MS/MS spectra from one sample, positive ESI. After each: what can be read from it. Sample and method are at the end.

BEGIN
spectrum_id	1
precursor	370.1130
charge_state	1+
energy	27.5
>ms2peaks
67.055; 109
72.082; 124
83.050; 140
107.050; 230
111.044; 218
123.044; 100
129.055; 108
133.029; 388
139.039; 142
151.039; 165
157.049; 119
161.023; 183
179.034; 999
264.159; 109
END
C16H20NO9+; most likely C16H16O9 as [M+NH4]+. No structure assigned.
Chance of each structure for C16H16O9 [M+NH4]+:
Chlorogenoquinone (Not validated), O=C(C=CC1=CC(=O)C(=O)C=C1)OC1CC(O)(C(=O)O)CC(O)C1O 18%
other 82%
Annotated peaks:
m/z 179.034 C9H7O4+
m/z 161.023 C9H5O3+
m/z 157.049 C7H9O4+
m/z 151.039 C8H7O3+
m/z 139.039 C7H7O3+
m/z 133.029 C8H5O2+
m/z 129.055 C6H9O3+
m/z 123.044 C7H7O2+
m/z 111.044 C6H7O2+
m/z 107.050 C7H7O+
m/z 83.050 C5H7O+
m/z 67.055 C5H7+

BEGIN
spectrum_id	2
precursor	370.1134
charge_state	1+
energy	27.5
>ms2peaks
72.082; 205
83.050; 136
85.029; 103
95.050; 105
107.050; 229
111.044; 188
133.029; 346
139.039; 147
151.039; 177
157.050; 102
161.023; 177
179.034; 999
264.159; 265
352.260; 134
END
Composition C16H20NO9+; not identified further.
Annotated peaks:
m/z 179.034 C9H7O4+
m/z 161.023 C9H5O3+
m/z 157.050 C7H9O4+
m/z 151.039 C8H7O3+
m/z 139.039 C7H7O3+
m/z 133.029 C8H5O2+
m/z 111.044 C6H7O2+
m/z 107.050 C7H7O+
m/z 95.050 C6H7O+
m/z 85.029 C4H5O2+
m/z 83.050 C5H7O+

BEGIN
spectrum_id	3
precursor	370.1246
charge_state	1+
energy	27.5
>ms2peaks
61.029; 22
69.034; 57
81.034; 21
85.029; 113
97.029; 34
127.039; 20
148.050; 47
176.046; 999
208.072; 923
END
C15H20N3O8+ fits the precursor and fragments; [M+H]+ of C15H19N3O8. Structure not assigned.
Annotated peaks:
m/z 208.072 C9H10N3O3+
m/z 176.046 C8H6N3O2+
m/z 148.050 C7H6N3O+
m/z 85.029 C4H5O2+
m/z 69.034 C4H5O+

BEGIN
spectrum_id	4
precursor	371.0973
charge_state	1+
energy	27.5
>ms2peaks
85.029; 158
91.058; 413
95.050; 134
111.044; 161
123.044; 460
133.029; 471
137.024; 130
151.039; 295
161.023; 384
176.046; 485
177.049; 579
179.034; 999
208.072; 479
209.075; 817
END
Composition C16H19O10+; not identified further.
Annotated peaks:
m/z 179.034 C9H7O4+
m/z 161.023 C9H5O3+
m/z 151.039 C8H7O3+
m/z 137.024 C7H5O3+
m/z 133.029 C8H5O2+
m/z 123.044 C7H7O2+
m/z 111.044 C6H7O2+
m/z 95.050 C6H7O+
m/z 85.029 C4H5O2+

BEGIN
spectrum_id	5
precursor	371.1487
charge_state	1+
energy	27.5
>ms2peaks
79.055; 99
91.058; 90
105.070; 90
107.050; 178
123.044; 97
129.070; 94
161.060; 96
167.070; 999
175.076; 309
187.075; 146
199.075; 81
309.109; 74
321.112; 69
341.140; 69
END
Composition C21H23O6+; not identified further.
Annotated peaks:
m/z 341.140 C20H21O5+
m/z 321.112 C20H17O4+
m/z 199.075 C13H11O2+
m/z 187.075 C12H11O2+
m/z 175.076 C11H11O2+
m/z 167.070 C9H11O3+
m/z 161.060 C10H9O2+
m/z 129.070 C10H9+
m/z 123.044 C7H7O2+
m/z 107.050 C7H7O+
m/z 105.070 C8H9+
m/z 79.055 C6H7+

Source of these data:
Organism listed for the study: Artocarpus heterophyllus
Mass spectrometer: Q Exactive
Project: Reference metabolome of Artocarpus heterophyllus, several tissues, redundant spectra removed
